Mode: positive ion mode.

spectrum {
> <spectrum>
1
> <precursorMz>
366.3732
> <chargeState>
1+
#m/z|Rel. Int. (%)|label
83.086|10|C6H11+
95.088|10|
97.101|14|C7H13+
121.102|25|
144.139|100|C8H18NO+
181.160|9|C12H21O+
264.269|10|C18H34N+
331.332|9|
349.343|9|
366.368|13|
}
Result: The ion is C24H48NO+. Estimated probability 0.93. Elutes at 10.3 min.

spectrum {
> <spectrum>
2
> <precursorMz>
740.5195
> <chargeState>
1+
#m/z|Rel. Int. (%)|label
184.074|31|C5H15NO4P+
203.181|5|C15H23+
265.254|4|
282.279|3|
306.279|27|C20H36NO+
307.284|8|
308.300|4|
313.275|30|C19H37O3+
314.278|10|
330.275|7|
331.289|3|
337.277|4|
555.407|3|
599.503|100|C39H67O4+
600.506|56|
601.512|14|
603.535|33|C39H71O4+
604.538|13|
}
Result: The ion is C41H75NO8P+. Likely class: Glycerophospholipids. Estimated probability 1.00. Elutes at 8.6 min.

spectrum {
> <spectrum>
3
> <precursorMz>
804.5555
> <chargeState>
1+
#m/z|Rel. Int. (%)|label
86.098|4|
146.982|17|
184.074|100|C5H15NO4P+
185.076|5|
313.273|2|
599.504|6|C39H67O4+
600.511|2|
621.486|26|
622.488|13|
623.493|3|
745.478|22|
746.480|10|
747.488|4|
802.593|4|
804.553|29|C46H79NO8P+ precursor
}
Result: [M+H]+ of PC 38:7, C46H78NO8P. Estimated probability 0.94. Elutes at 10.2 min.

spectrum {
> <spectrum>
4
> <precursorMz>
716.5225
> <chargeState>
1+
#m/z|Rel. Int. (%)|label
95.086|2|
109.102|2|
123.117|2|
184.074|9|C5H15NO4P+
239.238|5|C16H31O+
263.238|5|C18H31O+
282.279|4|C18H36NO+
306.280|6|C20H36NO+
308.295|2|
313.275|3|
337.274|3|
575.504|100|C37H67O4+
576.508|48|
577.515|15|
578.519|3|
}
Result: The ion is C39H75NO8P+. Estimated probability 1.00. Elutes at 9.3 min.

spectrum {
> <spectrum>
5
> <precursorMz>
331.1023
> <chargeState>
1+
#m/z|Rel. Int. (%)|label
81.036|5|
97.030|15|
99.045|6|C5H7O2+
109.029|98|C6H5O2+
110.031|8|
127.039|100|C6H7O3+
139.042|6|
149.056|4|
169.049|18|C8H9O4+
203.106|4|
}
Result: The ion is C14H19O9+. Likely class: Carboxylic acids and derivatives. Estimated probability 1.00. Elutes at 5.4 min.
Possible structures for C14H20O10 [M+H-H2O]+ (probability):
- 0.18 CC(=O)OCC1OC(O)C(OC(C)=O)C(OC(C)=O)C1OC(C)=O
- 0.82 not listed

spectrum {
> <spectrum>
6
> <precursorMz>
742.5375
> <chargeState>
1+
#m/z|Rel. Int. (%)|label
95.086|5|C7H11+
109.101|3|
184.074|22|C5H15NO4P+
263.237|5|C18H31O+
265.252|7|C18H33O+
282.280|39|C18H36NO+
283.283|8|
306.276|4|
308.297|5|
330.279|9|C22H36NO+
331.282|4|
337.272|5|
339.288|5|C21H39O3+
599.504|4|
601.520|100|C39H69O4+
602.523|48|
603.534|36|C39H71O4+
604.534|11|
}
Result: The ion is C41H77NO8P+. Likely class: Glycerophospholipids. Estimated probability 0.99. Elutes at 9.5 min.

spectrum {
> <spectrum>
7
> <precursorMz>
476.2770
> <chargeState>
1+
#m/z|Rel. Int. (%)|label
107.086|3|
109.103|3|
133.105|4|
147.116|3|
184.074|12|C5H15NO4P+
243.209|3|
261.222|4|
304.265|9|C20H34NO+
306.279|100|C20H36NO+
307.282|24|
335.260|46|C21H35O3+
336.264|9|
337.268|3|
}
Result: The ion is C23H43NO7P+. Likely class: Glycerophospholipids. Estimated probability 1.00. Elutes at 6.5 min.

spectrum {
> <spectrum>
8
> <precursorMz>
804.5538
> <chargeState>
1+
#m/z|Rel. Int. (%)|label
86.097|2|
146.982|34|C2H5NaO4P+
164.993|3|
184.074|100|
185.076|5|
283.999|3|
599.505|10|
600.507|5|
601.515|3|
621.488|26|
622.488|12|
623.498|9|
624.503|3|
745.479|22|C41H71NaO8P+ (C3H9N lost)
746.483|13|
747.492|10|C41H73NaO8P+ (C3H7N lost)
802.593|3|
804.552|35|C44H80NNaO8P+ precursor
}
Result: The ion is C44H80NNaO8P+. Likely class: Glycerophospholipids. Estimated probability 0.98. Elutes at 9.4 min.

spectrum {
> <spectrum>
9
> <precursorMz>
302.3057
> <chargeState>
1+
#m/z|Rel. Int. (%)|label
88.077|3|
106.087|5|
284.295|18|C18H38NO+ (H2O lost)
285.299|3|
302.307|100|C18H40NO2+ precursor
}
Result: The ion is C18H40NO2+. Estimated probability 1.00. Elutes at 6.5 min.

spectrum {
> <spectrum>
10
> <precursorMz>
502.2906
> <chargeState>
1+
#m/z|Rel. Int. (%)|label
145.993|5|
194.999|13|
339.291|41|C21H39O3+
340.288|5|
379.282|11|C21H40NaO4+
441.236|12|
442.240|6|
459.249|100|C21H41NaO7P+ (C2H5N lost)
460.249|32|
475.218|8|
499.354|6|
499.384|9|
500.376|7|
502.289|15|C23H46NNaO7P+ precursor
}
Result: Likely formula C23H46NO7P ([M+Na]+, ion C23H46NNaO7P+). Likely class: Glycerophospholipids. Estimated probability 0.99. Elutes at 7.2 min.

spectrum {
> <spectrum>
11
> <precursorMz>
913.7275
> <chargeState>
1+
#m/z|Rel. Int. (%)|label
163.149|13|C12H19+
189.163|6|C14H21+
191.180|69|C14H23+
192.184|12|
203.179|30|C15H23+
205.195|12|C15H25+
207.173|6|
217.194|6|
235.169|8|C15H23O2+
247.169|6|C16H23O2+
249.186|31|C16H25O2+
250.187|7|
393.353|12|C29H45+
411.363|100|C29H47O+
412.367|33|
439.358|88|C30H47O2+
440.360|27|
457.367|9|C30H49O3+
}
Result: The ion is C60H97O6+. Estimated probability 0.96. Elutes at 8.4 min.

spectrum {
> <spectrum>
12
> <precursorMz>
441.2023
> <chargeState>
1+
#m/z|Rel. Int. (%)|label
117.034|5|C8H5O+
145.028|37|C9H5O2+
146.032|3|
149.060|5|C9H9O2+
177.055|100|C10H9O3+ feruloyl acylium
178.058|12|
248.128|3|C14H18NO3+
265.155|8|C14H21N2O3+
}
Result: Putatively Diferuloyl putrescine (C24H28N2O6, [M+H]+): COc1cc(C=CC(=O)NCCCCNC(=O)C=Cc2ccc(O)c(OC)c2)ccc1O. Class: Benzenoids / Phenols. Elutes at 4.6 min.

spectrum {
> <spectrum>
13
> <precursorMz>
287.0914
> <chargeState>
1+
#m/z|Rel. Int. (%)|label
91.055|3|C7H7+ benzyl/tropylium
111.044|2|C6H7O2+
119.049|14|C8H7O+
123.043|3|
147.044|44|C9H7O2+
148.048|3|
167.034|100|C8H7O4+
168.037|7|
287.090|13|C16H15O5+ precursor
}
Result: [M+H]+, C16H14O5, COc1cc(O)c2c(c1)OC(c1ccc(O)cc1)CC2=O, Sakuranetin [level 2]. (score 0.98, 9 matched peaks). Elutes at 5.7 min.

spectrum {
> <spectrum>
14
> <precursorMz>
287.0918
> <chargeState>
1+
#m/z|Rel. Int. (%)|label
111.044|2|C6H7O2+
119.050|10|C8H7O+
123.046|5|
147.044|45|C9H7O2+
148.049|5|
165.018|2|
167.034|100|C8H7O4+
168.038|9|
169.041|2|
174.026|6|
255.062|4|
287.094|13|C16H15O5+ precursor
}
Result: C16H14O5, seen as [M+H]+. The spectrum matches Sakuranetin, COc1cc(O)c2c(c1)OC(c1ccc(O)cc1)CC2=O (MSI level 2). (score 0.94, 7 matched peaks). Elutes at 4.2 min.

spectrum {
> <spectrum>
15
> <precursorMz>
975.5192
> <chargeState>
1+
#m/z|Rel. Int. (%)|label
109.029|19|C6H5O2+
127.038|8|
141.018|24|C6H5O4+
145.048|18|
159.028|9|C6H7O5+
163.060|32|C6H11O5+
169.050|19|C8H9O4+
219.176|9|
331.103|13|C14H19O9+
381.316|9|C27H41O+
399.328|9|C27H43O2+
421.347|34|C30H45O+
422.349|12|
439.357|89|C30H47O2+
440.360|31|
457.369|100|C30H49O3+
458.373|31|
615.391|17|C36H55O8+
}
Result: Likely formula C48H78O20 ([M+H]+, ion C48H79O20+). Estimated probability 0.96. Elutes at 5.4 min.

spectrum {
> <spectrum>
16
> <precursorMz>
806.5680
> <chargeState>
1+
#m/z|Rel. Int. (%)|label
86.097|7|C5H12N+
146.982|59|
164.993|4|
184.073|100|C5H15NO4P+
185.076|8|
465.237|2|
601.519|22|C39H69O4+
602.524|10|
603.524|2|
623.502|50|
624.504|21|
625.506|6|
747.495|45|C43H72O8P+ (C3H9N lost)
748.496|22|
749.503|7|
806.567|71|C46H81NO8P+ precursor
}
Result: Likely formula C46H80NO8P ([M+H]+, ion C46H81NO8P+). Likely class: Glycerophospholipids. Estimated probability 0.92. Elutes at 8.9 min.

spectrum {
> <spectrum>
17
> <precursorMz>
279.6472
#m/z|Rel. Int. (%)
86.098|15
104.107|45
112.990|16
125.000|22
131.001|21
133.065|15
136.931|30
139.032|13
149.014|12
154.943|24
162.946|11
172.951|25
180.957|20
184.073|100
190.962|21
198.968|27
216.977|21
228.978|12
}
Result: Unassigned. Elutes at 6.8 min.

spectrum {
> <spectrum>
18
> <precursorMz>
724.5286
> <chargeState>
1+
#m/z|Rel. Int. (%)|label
119.085|6|C9H11+
133.102|6|C10H13+
135.116|8|C10H15+
184.074|55|C5H15NO4P+
185.077|8|
203.181|8|
266.286|8|C18H36N+
269.227|5|C20H29+
279.268|18|C19H35O+
361.274|100|C23H37O3+
362.278|25|
364.260|18|C22H36O4+•
542.493|14|C36H64NO2+
543.494|6|
583.508|11|C39H67O3+
584.516|5|C35H71NO3P+
666.486|23|C38H69NO6P+ (C3H6O lost)
667.487|9|
}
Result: The ion is C41H75NO7P+. Likely class: Glycerophospholipids. Estimated probability 0.99. Elutes at 9.5 min.

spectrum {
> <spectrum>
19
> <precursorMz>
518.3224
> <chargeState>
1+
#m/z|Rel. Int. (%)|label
86.097|6|C5H12N+
104.108|28|C5H14NO+
125.005|5|
146.982|20|C2H5NaO4P+
184.073|100|
185.076|4|
313.273|20|C19H37O3+
314.276|5|
335.192|4|
353.204|3|
415.216|2|
459.249|98|C21H41NaO7P+ (C3H9N lost)
460.250|23|
461.257|5|
478.332|3|
516.250|6|
516.760|3|
518.321|14|C24H50NNaO7P+ precursor
}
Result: The ion is C24H50NNaO7P+. Estimated probability 1.00. Elutes at 7.1 min.

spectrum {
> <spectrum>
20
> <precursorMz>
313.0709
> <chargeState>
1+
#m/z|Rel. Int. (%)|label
95.085|3|
145.102|2|
180.005|100|
181.008|8|
195.030|5|C9H7O5+
198.015|30|
280.038|11|
281.044|3|
295.062|3|
298.047|15|C16H10O6+•
299.051|2|
313.070|56|C17H13O6+ precursor
}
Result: Likely formula C17H12O6 ([M+H]+, ion C17H13O6+). Estimated probability 1.00. Elutes at 5.3 min.
Possible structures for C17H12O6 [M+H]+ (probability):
- 0.49 Betavulgarin, COc1c2c(cc3occ(-c4ccccc4O)c(=O)c13)OCO2
- 0.51 not listed

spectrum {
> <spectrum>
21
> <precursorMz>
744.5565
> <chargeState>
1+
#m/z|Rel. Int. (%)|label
184.074|100|C5H15NO4P+
185.077|6|
308.296|4|C20H38NO+
575.505|7|C37H67O4+
576.508|2|
601.520|20|C39H69O4+
602.524|10|
603.534|11|C39H71O4+
604.539|5|
744.554|4|C41H79NO8P+ precursor
}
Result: The ion is C41H79NO8P+. Estimated probability 0.99. Elutes at 9.9 min.

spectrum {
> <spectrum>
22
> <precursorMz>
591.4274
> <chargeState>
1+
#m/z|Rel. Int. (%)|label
411.362|100|C29H47O+
412.365|37|
413.368|4|
429.373|5|C29H49O2+
589.429|16|
}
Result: Likely formula C35H58O7 ([M+H]+, ion C35H59O7+). Estimated probability 0.95. Elutes at 8.5 min.
Possible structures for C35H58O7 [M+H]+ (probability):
- 0.47 CCC(CCC(C)C1CCC2C3C(=O)C=C4CC(OC5OC(CO)C(O)C(O)C5O)CCC4(C)C3CCC12C)C(C)C
- 0.53 not listed

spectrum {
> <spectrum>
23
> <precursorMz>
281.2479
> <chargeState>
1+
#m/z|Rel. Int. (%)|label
81.071|54|
83.086|50|C6H11+
91.055|40|C7H7+
95.087|100|C7H11+
97.102|50|C7H13+
105.071|56|
107.086|61|C8H11+
109.101|91|C8H13+
119.085|84|C9H11+
121.101|44|C9H13+
123.118|36|
133.101|98|C10H13+
135.118|52|C10H15+
137.097|33|C9H13O+
147.118|72|C11H15+
149.132|47|C11H17+
161.133|54|
175.147|38|
}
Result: The ion is C18H33O2+. Likely class: Fatty Acyls. Estimated probability 1.00. Elutes at 8.6 min.

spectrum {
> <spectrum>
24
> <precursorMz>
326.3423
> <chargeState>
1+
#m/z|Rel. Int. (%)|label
266.285|5|C18H36N+ (C3H8O lost)
284.294|100|C18H38NO+ (C3H6 lost)
285.298|28|
324.329|14|
326.342|22|C21H44NO+ precursor
}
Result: Likely formula C21H43NO ([M+H]+, ion C21H44NO+). Estimated probability 0.95. Elutes at 9.8 min.

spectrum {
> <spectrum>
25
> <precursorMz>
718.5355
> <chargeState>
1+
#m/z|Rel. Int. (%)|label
184.073|100|C5H15NO4P+
185.081|6|C9H13O4+
282.279|12|C18H36NO+
283.280|3|
306.282|8|
308.294|7|
310.311|5|C20H40NO+
313.274|3|
339.289|4|
575.501|3|
577.519|59|C37H69O4+
578.524|31|
579.528|5|
599.510|3|
715.460|11|
716.474|10|
}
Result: The ion is C39H77NO8P+. Likely class: Glycerophospholipids. Estimated probability 1.00. Elutes at 8.7 min.

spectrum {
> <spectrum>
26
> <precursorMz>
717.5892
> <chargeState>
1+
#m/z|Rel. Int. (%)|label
184.073|100|C5H15NO4P+
185.077|6|
252.270|2|
264.269|17|C18H34N+
265.272|3|
280.266|2|
282.280|27|C18H36NO+
283.281|6|
306.280|17|C20H36NO+
307.285|4|
308.296|5|C20H38NO+
518.498|3|
575.502|5|
715.513|5|
717.587|3|C40H82N2O6P+ precursor
}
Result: [M+H]+ of SM 35:1;O2, C40H81N2O6P (rule-based lipid annotation). Elutes at 10.3 min.

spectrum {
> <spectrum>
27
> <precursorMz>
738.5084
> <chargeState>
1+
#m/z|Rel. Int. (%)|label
95.086|3|
109.101|2|
121.102|5|C9H13+
135.118|3|
184.074|12|C5H15NO4P+
261.221|3|
263.238|5|C18H31O+
304.265|3|
306.279|4|C20H36NO+
335.258|3|
337.273|4|
597.489|100|C39H65O4+
598.492|48|
599.494|10|
601.520|4|
}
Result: The ion is C41H73NO8P+. Likely class: Glycerophospholipids. Estimated probability 1.00. Elutes at 10.1 min.

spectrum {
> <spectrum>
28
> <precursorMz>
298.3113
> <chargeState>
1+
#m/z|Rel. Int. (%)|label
97.098|3|
256.263|17|C16H34NO+ (C3H6 lost)
257.269|5|
298.310|100|C19H40NO+ precursor
}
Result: Likely formula C19H39NO ([M+H]+, ion C19H40NO+). Likely class: Fatty Acyls. Estimated probability 0.93. Elutes at 9.3 min.
Possible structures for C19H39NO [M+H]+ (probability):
- 0.28 Palmitoylisopropylamide, CCCCCCCCCCCCCCCC(=O)NC(C)C
- 0.72 not listed

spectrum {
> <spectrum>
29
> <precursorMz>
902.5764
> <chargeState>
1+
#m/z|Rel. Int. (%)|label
152.071|2|
188.093|7|C8H14NO4+
206.103|2|
220.037|4|C7H11NO5P+
263.239|5|
286.071|2|
304.081|3|
305.981|10|
599.504|100|C39H67O4+
600.508|42|
601.513|11|
818.533|4|C46H77NO9P+ (CH8O4 lost)
819.541|3|
902.581|3|C47H85NO13P+ precursor
}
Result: The ion is C47H85NO13P+. Likely class: Glycerophospholipids. Estimated probability 0.98. Elutes at 10.2 min.

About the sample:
Source given for the study: food metagenome
Mass spectrometer: maXis
Study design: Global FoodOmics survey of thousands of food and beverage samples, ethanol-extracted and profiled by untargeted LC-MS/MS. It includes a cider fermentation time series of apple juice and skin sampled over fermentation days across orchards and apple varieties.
Material: food
Extract: ethanol-water
Method: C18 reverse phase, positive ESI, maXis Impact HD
Title: GFOP - Food - Plate1-26;28
